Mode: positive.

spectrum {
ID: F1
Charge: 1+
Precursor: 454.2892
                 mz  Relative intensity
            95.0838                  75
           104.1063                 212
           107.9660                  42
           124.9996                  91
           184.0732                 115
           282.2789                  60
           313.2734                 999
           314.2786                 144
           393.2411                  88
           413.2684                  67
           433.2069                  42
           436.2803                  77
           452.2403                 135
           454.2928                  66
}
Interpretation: Ion formula C21H45NO7P+; adduct and structure open. It comes off at 394 s.
Annotated peaks: 104.1063 C5H14NO+; 124.9996 C2H6O4P+; 184.0732 C5H15NO4P+; 282.2789 C18H36NO+; 313.2734 C19H37O3+; 393.2411 C19H38O6P+ loss of C2H7NO; 454.2928 C21H45NO7P+ precursor

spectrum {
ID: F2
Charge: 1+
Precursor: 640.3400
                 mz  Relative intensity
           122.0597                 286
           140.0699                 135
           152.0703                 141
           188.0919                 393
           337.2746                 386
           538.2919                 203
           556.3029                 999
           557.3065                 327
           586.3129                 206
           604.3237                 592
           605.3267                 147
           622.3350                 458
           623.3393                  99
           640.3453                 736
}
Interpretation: Likely formula C29H54NO12P ([M+H]+, ion C29H55NO12P+). It comes off at 366 s.
Structure candidates for C29H54NO12P [M+H]+, most likely first: CCCCCC=CCC=CCCCCCCCC(=O)OCC(O)COP(=O)(O)OCCNCC1(O)OCC(O)C(O)C1O (0.44); CCCCCC=CCC=CCCCCCCCC(=O)OC(CO)COP(=O)(O)OCCNCC1(O)OCC(O)C(O)C1O (0.27); Hexosyl LPE 18:2, CCCCCC=CCC=CCCCCCCCC(=O)OC(CO)COP(=O)(O)OCCNC1OC(CO)C(O)C(O)C1O (0.06); none of these (0.23)
Annotated peaks: 122.0597 C7H8NO+; 140.0699 C7H10NO2+; 152.0703 C8H10NO2+; 188.0919 C8H14NO4+; 337.2746 C21H37O3+; 538.2919 C28H45NO7P+; 556.3029 C28H47NO8P+ loss of CH8O4; 586.3129 C29H49NO9P+ loss of 3 H2O; 604.3237 C29H51NO10P+ loss of 2 H2O; 622.3350 C29H53NO11P+ loss of H2O; 640.3453 C29H55NO12P+ precursor

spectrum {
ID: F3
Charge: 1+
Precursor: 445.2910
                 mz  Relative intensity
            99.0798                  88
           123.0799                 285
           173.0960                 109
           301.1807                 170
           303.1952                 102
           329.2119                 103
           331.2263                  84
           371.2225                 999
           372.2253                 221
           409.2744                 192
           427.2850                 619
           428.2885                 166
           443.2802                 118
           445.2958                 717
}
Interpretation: Ion formula C27H41O5+; adduct and structure open. It comes off at 156 s.
Structure candidates for C27H44O7 [M+H-2H2O]+, most likely first: Ecdysterone, CC(C)(O)CCC(O)C(C)(O)C1CCC2(O)C3=CC(=O)C4CC(O)C(O)CC4(C)C3CCC12C (0.14); none of these (0.86)
Annotated peaks: 99.0798 C6H11O+; 123.0799 C8H11O+; 173.0960 C12H13O+; 301.1807 C19H25O3+; 303.1952 C19H27O3+; 329.2119 C21H29O3+; 331.2263 C21H31O3+; 371.2225 C23H31O4+ loss of C4H10O; 409.2744 C27H37O3+ loss of 2 H2O; 427.2850 C27H39O4+ loss of H2O; 445.2958 C27H41O5+ precursor

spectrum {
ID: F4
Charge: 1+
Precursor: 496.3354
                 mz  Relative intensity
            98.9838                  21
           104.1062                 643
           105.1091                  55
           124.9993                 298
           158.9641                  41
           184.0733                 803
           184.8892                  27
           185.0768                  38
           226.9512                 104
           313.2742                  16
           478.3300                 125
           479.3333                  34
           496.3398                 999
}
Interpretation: Ion formula C24H51NO7P+; adduct and structure open. Class: Glycerophospholipids. It comes off at 405 s.
Annotated peaks: 104.1062 C5H14NO+; 124.9993 C2H6O4P+; 184.0733 C5H15NO4P+; 478.3300 C24H49NO6P+ loss of H2O; 496.3398 C24H51NO7P+ precursor

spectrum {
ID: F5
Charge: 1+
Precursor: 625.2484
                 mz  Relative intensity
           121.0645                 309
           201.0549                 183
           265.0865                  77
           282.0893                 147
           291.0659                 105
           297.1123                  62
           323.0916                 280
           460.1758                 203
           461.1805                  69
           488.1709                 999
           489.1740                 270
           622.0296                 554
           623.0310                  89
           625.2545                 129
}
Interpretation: Likely formula C36H36N2O8 ([M+H]+, ion C36H37N2O8+). It comes off at 221 s.
Structure candidates for C36H36N2O8 [M+H]+, most likely first: Cannabisin D, COc1cc(C2c3cc(O)c(OC)cc3C=C(C(=O)NCCc3ccc(O)cc3)C2C(=O)NCCc2ccc(O)cc2)ccc1O (0.13); Grossamide or its isomer, COc1cc(C2Oc3c(OC)cc(C=CC(=O)NCCc4ccc(O)cc4)cc3C2C(=O)NCCc2ccc(O)cc2)ccc1O (0.08); COc1cc(C2c3cc(O)c(OC)cc3C(=CC(=O)NCCc3ccc(O)cc3)C2C(=O)NCCc2ccc(O)cc2)ccc1O (0.05); COc1cc(C=C(Oc2ccc(C=CC(=O)NCCc3ccc(O)cc3)cc2OC)C(=O)NCCc2ccc(O)cc2)ccc1O (0.03); none of these (0.71)
Annotated peaks: 121.0645 C8H9O+; 201.0549 C12H9O3+; 265.0865 C17H13O3+; 282.0893 C17H14O4+•; 291.0659 C18H11O4+; 297.1123 C18H17O4+; 323.0916 C19H15O5+; 460.1758 C27H26NO6+; 488.1709 C28H26NO7+; 625.2545 C36H37N2O8+ precursor

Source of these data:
Species: Tradescantia virginiana
MS platform: maXis
Preparation in this study: Freeze-dried plant material extracted three times with methanol; analysed on a maXis QTOF mass spectrometer.
Material: root
Method: maXis QTOF
Extract: methanol
Dataset: Tradescantia virginiana aerial and root extracts
MassIVE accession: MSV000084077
